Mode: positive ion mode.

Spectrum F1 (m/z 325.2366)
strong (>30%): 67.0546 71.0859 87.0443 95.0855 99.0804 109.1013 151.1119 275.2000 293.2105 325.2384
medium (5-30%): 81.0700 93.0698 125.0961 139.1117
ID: Composition C19H33O4+; not identified further. Eluted at 3.8 min.
Assigned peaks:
- 67.0546 C5H7+
- 71.0859 C5H11+
- 81.0700 C6H9+
- 87.0443 C4H7O2+
- 93.0698 C7H9+
- 95.0855 C7H11+
- 99.0804 C6H11O+
- 109.1013 C8H13+
- 125.0961 C8H13O+
- 139.1117 C9H15O+
- 151.1119 C10H15O+
- 275.2000 C18H27O2+
- 293.2105 C18H29O3+
- 325.2384 precursor

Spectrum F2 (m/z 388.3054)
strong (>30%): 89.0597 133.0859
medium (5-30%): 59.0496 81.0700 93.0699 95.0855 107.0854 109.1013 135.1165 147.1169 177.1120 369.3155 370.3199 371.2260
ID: Ion C21H42NO5+, likely [M+NH4]+ of C21H38O5; structure open. Eluted at 3.8 min.
Assigned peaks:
- 59.0496 C3H7O+
- 81.0700 C6H9+
- 93.0699 C7H9+
- 95.0855 C7H11+
- 107.0854 C8H11+
- 109.1013 C8H13+
- 135.1165 C10H15+
- 147.1169 C11H15+

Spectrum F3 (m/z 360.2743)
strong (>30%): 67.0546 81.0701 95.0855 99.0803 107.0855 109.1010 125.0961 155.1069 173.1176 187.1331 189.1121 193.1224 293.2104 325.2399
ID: Ion C19H38NO5+, likely [M+NH4]+ of C19H34O5; structure open. Likely class: Fatty Acyls. Eluted at 3.8 min.
Assigned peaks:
- 67.0546 C5H7+
- 81.0701 C6H9+
- 95.0855 C7H11+
- 99.0803 C6H11O+
- 107.0855 C8H11+
- 109.1010 C8H13+
- 125.0961 C8H13O+
- 155.1069 C9H15O2+
- 173.1176 C9H17O3+
- 187.1331 C10H19O3+
- 189.1121 C9H17O4+
- 193.1224 C12H17O2+
- 293.2104 C18H29O3+

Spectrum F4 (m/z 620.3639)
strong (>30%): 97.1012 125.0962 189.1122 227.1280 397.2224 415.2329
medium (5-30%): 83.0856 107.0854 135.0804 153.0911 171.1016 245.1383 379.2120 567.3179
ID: Best ion formula, uncertain: C30H54NO12+. Eluted at 3.8 min.
Assigned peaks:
- 83.0856 C6H11+
- 97.1012 C7H13+
- 107.0854 C8H11+
- 125.0962 C8H13O+
- 135.0804 C9H11O+
- 153.0911 C9H13O2+
- 171.1016 C9H15O3+
- 189.1122 C9H17O4+
- 227.1280 C12H19O4+
- 245.1383 C12H21O5+
- 397.2224 C21H33O7+
- 415.2329 C21H35O8+
- 567.3179 C30H47O10+

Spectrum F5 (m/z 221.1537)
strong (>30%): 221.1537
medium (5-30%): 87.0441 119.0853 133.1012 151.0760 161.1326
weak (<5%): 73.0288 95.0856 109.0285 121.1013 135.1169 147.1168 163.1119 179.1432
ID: Composition C14H21O2+; not identified further. Eluted at 3.8 min.
Assigned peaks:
- 73.0288 C3H5O2+
- 87.0441 C4H7O2+
- 95.0856 C7H11+
- 109.0285 C6H5O2+
- 119.0853 C9H11+
- 121.1013 C9H13+
- 133.1012 C10H13+
- 135.1169 C10H15+
- 147.1168 C11H15+
- 151.0760 C9H11O2+
- 161.1326 C12H17+
- 163.1119 C11H15O+
- 179.1432 C12H19O+
- 221.1537 precursor

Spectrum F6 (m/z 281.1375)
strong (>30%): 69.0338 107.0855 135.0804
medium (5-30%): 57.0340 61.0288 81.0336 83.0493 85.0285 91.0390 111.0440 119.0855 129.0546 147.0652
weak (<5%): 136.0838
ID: Composition C15H21O5+; not identified further. Eluted at 3.8 min.
Structure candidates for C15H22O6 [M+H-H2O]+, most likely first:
- Cc1ccc(C2OC(CO)C(O)C(C(O)CO)O2)cc1C: 27%
- Cc1ccc(C2OCC(O)C(C(O)C(O)CO)O2)cc1C: 9%
- Cc1ccc(C2OCC(O)C(C(O)C(O)CO)O2)c(C)c1: 7%
- other: 57%
Assigned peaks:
- 57.0340 C3H5O+
- 61.0288 C2H5O2+
- 69.0338 C4H5O+
- 81.0336 C5H5O+
- 83.0493 C5H7O+
- 85.0285 C4H5O2+
- 91.0390 C3H7O3+
- 107.0855 C8H11+
- 111.0440 C6H7O2+
- 119.0855 C9H11+
- 129.0546 C6H9O3+
- 135.0804 C9H11O+
- 147.0652 C6H11O4+

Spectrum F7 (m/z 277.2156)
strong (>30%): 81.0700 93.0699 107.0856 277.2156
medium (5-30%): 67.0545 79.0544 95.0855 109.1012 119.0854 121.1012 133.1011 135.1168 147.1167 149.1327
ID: Composition C18H29O2+; not identified further. Eluted at 3.9 min.
Assigned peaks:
- 67.0545 C5H7+
- 79.0544 C6H7+
- 81.0700 C6H9+
- 93.0699 C7H9+
- 95.0855 C7H11+
- 107.0856 C8H11+
- 109.1012 C8H13+
- 119.0854 C9H11+
- 121.1012 C9H13+
- 133.1011 C10H13+
- 135.1168 C10H15+
- 147.1167 C11H15+
- 149.1327 C11H17+
- 277.2156 precursor

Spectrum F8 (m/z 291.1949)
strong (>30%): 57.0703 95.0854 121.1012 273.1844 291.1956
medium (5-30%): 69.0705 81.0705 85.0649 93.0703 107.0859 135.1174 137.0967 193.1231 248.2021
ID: Composition C18H27O3+; not identified further. Eluted at 3.9 min.
Assigned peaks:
- 57.0703 C4H9+
- 69.0705 C5H9+
- 81.0705 C6H9+
- 85.0649 C5H9O+
- 93.0703 C7H9+
- 95.0854 C7H11+
- 107.0859 C8H11+
- 121.1012 C9H13+
- 135.1174 C10H15+
- 137.0967 C9H13O+
- 193.1231 C12H17O2+
- 273.1844 C18H25O2+
- 291.1956 precursor

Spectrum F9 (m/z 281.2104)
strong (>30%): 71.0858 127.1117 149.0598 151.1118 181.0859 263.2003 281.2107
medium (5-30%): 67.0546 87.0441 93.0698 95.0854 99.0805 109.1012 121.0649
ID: Composition C17H29O3+; not identified further. Eluted at 3.9 min.
Assigned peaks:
- 67.0546 C5H7+
- 71.0858 C5H11+
- 87.0441 C4H7O2+
- 93.0698 C7H9+
- 95.0854 C7H11+
- 99.0805 C6H11O+
- 109.1012 C8H13+
- 121.0649 C8H9O+
- 127.1117 C8H15O+
- 149.0598 C9H9O2+
- 151.1118 C10H15O+
- 181.0859 C10H13O3+
- 263.2003 C17H27O2+
- 281.2107 precursor

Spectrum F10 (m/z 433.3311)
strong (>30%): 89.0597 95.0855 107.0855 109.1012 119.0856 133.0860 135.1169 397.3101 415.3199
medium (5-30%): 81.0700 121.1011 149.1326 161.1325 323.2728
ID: Composition C27H45O4+; not identified further. Likely class: Steroids and steroid derivatives. Eluted at 3.9 min.
Assigned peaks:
- 81.0700 C6H9+
- 95.0855 C7H11+
- 107.0855 C8H11+
- 109.1012 C8H13+
- 119.0856 C9H11+
- 121.1011 C9H13+
- 135.1169 C10H15+
- 149.1326 C11H17+
- 161.1325 C12H17+
- 323.2728 C24H35+
- 397.3101 C27H41O2+
- 415.3199 C27H43O3+

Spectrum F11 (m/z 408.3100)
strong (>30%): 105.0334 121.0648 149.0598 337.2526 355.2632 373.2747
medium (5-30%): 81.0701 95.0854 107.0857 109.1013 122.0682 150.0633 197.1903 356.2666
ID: Ion C24H42NO4+, likely [M+NH4]+ of C24H38O4; structure open. Likely class: Steroids and steroid derivatives. Eluted at 4.0 min.
Structure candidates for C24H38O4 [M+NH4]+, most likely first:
- 3alpha,12beta-Dihydroxy-5beta-chol-9(11)-en-24-oic Acid, CC(CCC(=O)O)C1CCC2C3CCC4CC(O)CCC4(C)C3=CC(O)C12C: 20%
- 7alpha-hydroxy-3-oxo-5beta-cholan-24-oate, CC(CCC(=O)O)C1CCC2C3C(O)CC4CC(=O)CCC4(C)C3CCC12C: 18%
- CC(CCC(=O)O)C1CCC2C3CC(=O)C4CC(O)CCC4(C)C3CCC12C: 7%
- other: 55%
Assigned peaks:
- 81.0701 C6H9+
- 95.0854 C7H11+
- 105.0334 C7H5O+
- 107.0857 C8H11+
- 109.1013 C8H13+
- 121.0648 C8H9O+
- 149.0598 C9H9O2+
- 197.1903 C13H25O+
- 337.2526 C24H33O+
- 355.2632 C24H35O2+
- 373.2747 C24H37O3+

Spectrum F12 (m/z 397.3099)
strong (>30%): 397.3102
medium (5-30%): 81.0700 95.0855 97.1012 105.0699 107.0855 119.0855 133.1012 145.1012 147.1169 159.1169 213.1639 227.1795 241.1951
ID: Composition C27H41O2+; not identified further. Likely class: Steroids and steroid derivatives. Eluted at 4.0 min.
Assigned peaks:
- 81.0700 C6H9+
- 95.0855 C7H11+
- 97.1012 C7H13+
- 105.0699 C8H9+
- 107.0855 C8H11+
- 119.0855 C9H11+
- 133.1012 C10H13+
- 145.1012 C11H13+
- 147.1169 C11H15+
- 159.1169 C12H15+
- 213.1639 C16H21+
- 227.1795 C17H23+
- 241.1951 C18H25+
- 397.3102 precursor

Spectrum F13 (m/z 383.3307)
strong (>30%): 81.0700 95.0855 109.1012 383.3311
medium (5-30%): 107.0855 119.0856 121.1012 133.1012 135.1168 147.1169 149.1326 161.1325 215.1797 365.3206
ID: Composition C27H43O+; not identified further. Eluted at 4.1 min.
Assigned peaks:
- 81.0700 C6H9+
- 95.0855 C7H11+
- 107.0855 C8H11+
- 109.1012 C8H13+
- 119.0856 C9H11+
- 121.1012 C9H13+
- 133.1012 C10H13+
- 135.1168 C10H15+
- 147.1169 C11H15+
- 149.1326 C11H17+
- 161.1325 C12H17+
- 215.1797 C16H23+
- 365.3206 C27H41+
- 383.3311 precursor

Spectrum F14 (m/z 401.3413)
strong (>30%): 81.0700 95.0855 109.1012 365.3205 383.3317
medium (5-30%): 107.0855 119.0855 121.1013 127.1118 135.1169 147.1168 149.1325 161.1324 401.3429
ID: Composition C27H45O2+; not identified further. Likely class: Steroids and steroid derivatives. Eluted at 4.1 min.
Structure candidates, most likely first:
- 25-epoxycholesterol, CC(CCC1OC1(C)C)C1CCC2C3CC=C4CC(O)CCC4(C)C3CCC12C as [M+H]+: 7%
- CC(CCC(O)C(C)(C)O)C1CCC2C3CCC4CC(O)CCC4(C)C3CC(O)C12C as [M+H-2H2O]+ (in silico): 6%
- other: 87%
Assigned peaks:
- 81.0700 C6H9+
- 95.0855 C7H11+
- 107.0855 C8H11+
- 109.1012 C8H13+
- 119.0855 C9H11+
- 121.1013 C9H13+
- 127.1118 C8H15O+
- 135.1169 C10H15+
- 147.1168 C11H15+
- 149.1325 C11H17+
- 161.1324 C12H17+
- 365.3205 C27H41+
- 383.3317 C27H43O+
- 401.3429 precursor

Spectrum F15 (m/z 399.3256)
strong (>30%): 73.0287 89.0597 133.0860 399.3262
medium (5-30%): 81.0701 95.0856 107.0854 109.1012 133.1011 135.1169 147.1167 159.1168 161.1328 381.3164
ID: Composition C27H43O2+; not identified further. Likely class: Steroids and steroid derivatives. Eluted at 4.1 min.
Assigned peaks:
- 73.0287 C3H5O2+
- 81.0701 C6H9+
- 95.0856 C7H11+
- 107.0854 C8H11+
- 109.1012 C8H13+
- 133.1011 C10H13+
- 135.1169 C10H15+
- 147.1167 C11H15+
- 159.1168 C12H15+
- 161.1328 C12H17+
- 381.3164 C27H41O+
- 399.3262 precursor

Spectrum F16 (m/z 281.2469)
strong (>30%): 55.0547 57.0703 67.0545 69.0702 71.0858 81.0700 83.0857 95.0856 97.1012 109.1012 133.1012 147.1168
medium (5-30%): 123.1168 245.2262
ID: Composition C18H33O2+; not identified further. Likely class: Fatty Acyls. Eluted at 4.1 min.
Assigned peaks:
- 55.0547 C4H7+
- 57.0703 C4H9+
- 67.0545 C5H7+
- 69.0702 C5H9+
- 71.0858 C5H11+
- 81.0700 C6H9+
- 83.0857 C6H11+
- 95.0856 C7H11+
- 97.1012 C7H13+
- 109.1012 C8H13+
- 123.1168 C9H15+
- 133.1012 C10H13+
- 147.1168 C11H15+
- 245.2262 C18H29+

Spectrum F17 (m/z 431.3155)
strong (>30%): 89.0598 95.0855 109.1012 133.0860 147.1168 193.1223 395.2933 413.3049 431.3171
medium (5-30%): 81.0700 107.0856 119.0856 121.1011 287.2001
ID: Composition C27H43O4+; not identified further. Eluted at 4.2 min.
Assigned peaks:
- 81.0700 C6H9+
- 95.0855 C7H11+
- 107.0856 C8H11+
- 109.1012 C8H13+
- 119.0856 C9H11+
- 121.1011 C9H13+
- 147.1168 C11H15+
- 193.1223 C12H17O2+
- 287.2001 C19H27O2+
- 395.2933 C27H39O2+
- 413.3049 C27H41O3+
- 431.3171 precursor

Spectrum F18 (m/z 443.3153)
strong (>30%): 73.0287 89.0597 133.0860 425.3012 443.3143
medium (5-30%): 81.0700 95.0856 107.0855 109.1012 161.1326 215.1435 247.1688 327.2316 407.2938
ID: Composition C28H43O4+; not identified further. Eluted at 4.2 min.
Assigned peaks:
- 73.0287 C3H5O2+
- 81.0700 C6H9+
- 95.0856 C7H11+
- 107.0855 C8H11+
- 109.1012 C8H13+
- 161.1326 C12H17+
- 215.1435 C15H19O+
- 247.1688 C16H23O2+
- 327.2316 C22H31O2+
- 407.2938 C28H39O2+
- 443.3143 precursor

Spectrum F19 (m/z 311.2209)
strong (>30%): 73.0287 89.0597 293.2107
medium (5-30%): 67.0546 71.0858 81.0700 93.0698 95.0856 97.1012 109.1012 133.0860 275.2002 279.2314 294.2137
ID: Composition C18H31O4+; not identified further. Eluted at 4.2 min.
Assigned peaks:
- 67.0546 C5H7+
- 71.0858 C5H11+
- 73.0287 C3H5O2+
- 81.0700 C6H9+
- 93.0698 C7H9+
- 95.0856 C7H11+
- 97.1012 C7H13+
- 109.1012 C8H13+
- 275.2002 C18H27O2+
- 293.2107 C18H29O3+

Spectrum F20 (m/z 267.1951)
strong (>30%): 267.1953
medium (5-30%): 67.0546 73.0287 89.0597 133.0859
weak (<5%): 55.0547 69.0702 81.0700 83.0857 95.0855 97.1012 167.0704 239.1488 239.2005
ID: Composition C16H27O3+; not identified further. Eluted at 4.2 min.
Assigned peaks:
- 55.0547 C4H7+
- 67.0546 C5H7+
- 69.0702 C5H9+
- 73.0287 C3H5O2+
- 81.0700 C6H9+
- 83.0857 C6H11+
- 95.0855 C7H11+
- 97.1012 C7H13+
- 167.0704 C9H11O3+
- 239.2005 C15H27O2+
- 267.1953 precursor

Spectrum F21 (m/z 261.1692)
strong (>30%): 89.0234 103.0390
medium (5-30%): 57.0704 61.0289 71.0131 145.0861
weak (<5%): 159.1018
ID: Ion C13H25O5+, likely [M+H]+ of C13H24O5; structure open. Eluted at 4.2 min.
Assigned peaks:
- 57.0704 C4H9+
- 61.0289 C2H5O2+
- 71.0131 C3H3O2+
- 89.0234 C3H5O3+
- 103.0390 C4H7O3+
- 145.0861 C7H13O3+

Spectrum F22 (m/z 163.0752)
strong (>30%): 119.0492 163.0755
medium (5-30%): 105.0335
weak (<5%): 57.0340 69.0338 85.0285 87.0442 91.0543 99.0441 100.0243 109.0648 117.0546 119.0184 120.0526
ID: Composition C10H11O2+; not identified further. Eluted at 4.3 min.
Assigned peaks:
- 69.0338 C4H5O+
- 87.0442 C4H7O2+
- 99.0441 C5H7O2+
- 105.0335 C7H5O+
- 119.0492 C8H7O+
- 163.0755 precursor

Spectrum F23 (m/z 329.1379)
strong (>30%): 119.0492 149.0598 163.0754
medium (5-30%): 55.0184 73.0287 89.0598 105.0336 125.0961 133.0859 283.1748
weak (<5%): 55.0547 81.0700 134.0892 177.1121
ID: Ion C19H21O5+, likely [M+H]+ of C19H20O5; structure open. Eluted at 4.3 min.
Assigned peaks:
- 55.0184 C3H3O+
- 55.0547 C4H7+
- 73.0287 C3H5O2+
- 81.0700 C6H9+
- 105.0336 C7H5O+
- 119.0492 C8H7O+
- 125.0961 C8H13O+
- 149.0598 C9H9O2+
- 163.0754 C10H11O2+

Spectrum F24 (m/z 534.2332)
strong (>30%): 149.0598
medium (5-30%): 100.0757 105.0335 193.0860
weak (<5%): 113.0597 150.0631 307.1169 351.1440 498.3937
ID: Ion C27H36NO10+, likely [M+NH4]+ of C27H32O10; structure open. Likely class: Benzene and substituted derivatives. Eluted at 4.3 min.
Structure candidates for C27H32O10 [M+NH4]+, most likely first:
- O=C(CCCC(=O)OCCOCCOC(=O)c1ccccc1)OCCOCCOC(=O)c1ccccc1 (in silico): 20%
- other: 80%
Assigned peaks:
- 105.0335 C7H5O+
- 113.0597 C6H9O2+
- 149.0598 C9H9O2+
- 193.0860 C11H13O3+

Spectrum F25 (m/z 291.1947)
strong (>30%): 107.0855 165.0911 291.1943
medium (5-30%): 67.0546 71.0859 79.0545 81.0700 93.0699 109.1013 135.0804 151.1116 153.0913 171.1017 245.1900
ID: Composition C18H27O3+; not identified further. Eluted at 4.3 min.
Assigned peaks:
- 67.0546 C5H7+
- 71.0859 C5H11+
- 79.0545 C6H7+
- 81.0700 C6H9+
- 93.0699 C7H9+
- 107.0855 C8H11+
- 109.1013 C8H13+
- 135.0804 C9H11O+
- 151.1116 C10H15O+
- 153.0913 C9H13O2+
- 165.0911 C10H13O2+
- 171.1017 C9H15O3+
- 245.1900 C17H25O+
- 291.1943 precursor

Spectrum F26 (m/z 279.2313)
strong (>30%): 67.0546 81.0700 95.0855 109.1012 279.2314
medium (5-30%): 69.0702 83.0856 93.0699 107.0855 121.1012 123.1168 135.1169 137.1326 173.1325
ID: Composition C18H31O2+; not identified further. Likely class: Fatty Acyls. Eluted at 4.4 min.
Assigned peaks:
- 67.0546 C5H7+
- 69.0702 C5H9+
- 81.0700 C6H9+
- 83.0856 C6H11+
- 93.0699 C7H9+
- 95.0855 C7H11+
- 107.0855 C8H11+
- 109.1012 C8H13+
- 121.1012 C9H13+
- 123.1168 C9H15+
- 135.1169 C10H15+
- 137.1326 C10H17+
- 279.2314 precursor

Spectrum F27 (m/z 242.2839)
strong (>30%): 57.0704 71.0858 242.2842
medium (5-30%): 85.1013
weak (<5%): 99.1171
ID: Composition C16H36N+; not identified further. Likely class: Organonitrogen compounds. Eluted at 4.4 min.
Assigned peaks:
- 57.0704 C4H9+
- 71.0858 C5H11+
- 85.1013 C6H13+
- 242.2842 precursor

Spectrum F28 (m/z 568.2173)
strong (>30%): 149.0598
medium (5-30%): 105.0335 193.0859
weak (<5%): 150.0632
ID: Ion C30H34NO10+, likely [M+NH4]+ of C30H30O10; structure open. Eluted at 4.5 min.
Structure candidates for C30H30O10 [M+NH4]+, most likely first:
- O=C(OCCOCCOC(=O)c1ccccc1C(=O)OCCOCCOC(=O)c1ccccc1)c1ccccc1 (in silico): 19%
- other: 81%
Assigned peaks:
- 105.0335 C7H5O+
- 149.0598 C9H9O2+
- 193.0859 C11H13O3+

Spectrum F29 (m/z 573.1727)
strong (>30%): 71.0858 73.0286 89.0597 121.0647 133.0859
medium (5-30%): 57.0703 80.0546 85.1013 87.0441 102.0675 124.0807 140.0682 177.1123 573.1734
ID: Ion C30H30NaO10+, likely [M+Na]+ of C30H30O10; structure open. This ion alone may not settle the call. Eluted at 4.5 min.
Assigned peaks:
- 57.0703 C4H9+
- 71.0858 C5H11+
- 73.0286 C3H5O2+
- 85.1013 C6H13+
- 87.0441 C4H7O2+
- 89.0597 C4H9O2+
- 121.0647 C8H9O+
- 133.0859 C6H13O3+
- 177.1123 C8H17O4+
- 573.1734 precursor

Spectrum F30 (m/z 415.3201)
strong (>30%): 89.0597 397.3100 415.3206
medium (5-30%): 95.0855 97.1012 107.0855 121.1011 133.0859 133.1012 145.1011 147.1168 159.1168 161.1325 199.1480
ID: Composition C27H43O3+; not identified further. Likely class: Steroids and steroid derivatives. Eluted at 4.5 min.
Assigned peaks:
- 95.0855 C7H11+
- 97.1012 C7H13+
- 107.0855 C8H11+
- 121.1011 C9H13+
- 133.1012 C10H13+
- 145.1011 C11H13+
- 147.1168 C11H15+
- 159.1168 C12H15+
- 161.1325 C12H17+
- 199.1480 C15H19+
- 397.3100 C27H41O2+
- 415.3206 precursor

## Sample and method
Source given for the study: environmental samples
Mass spectrometer: Q Exactive
Preparation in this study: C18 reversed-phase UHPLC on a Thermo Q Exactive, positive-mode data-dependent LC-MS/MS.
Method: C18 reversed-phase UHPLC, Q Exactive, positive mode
Project: EMP 500 Metabolomics
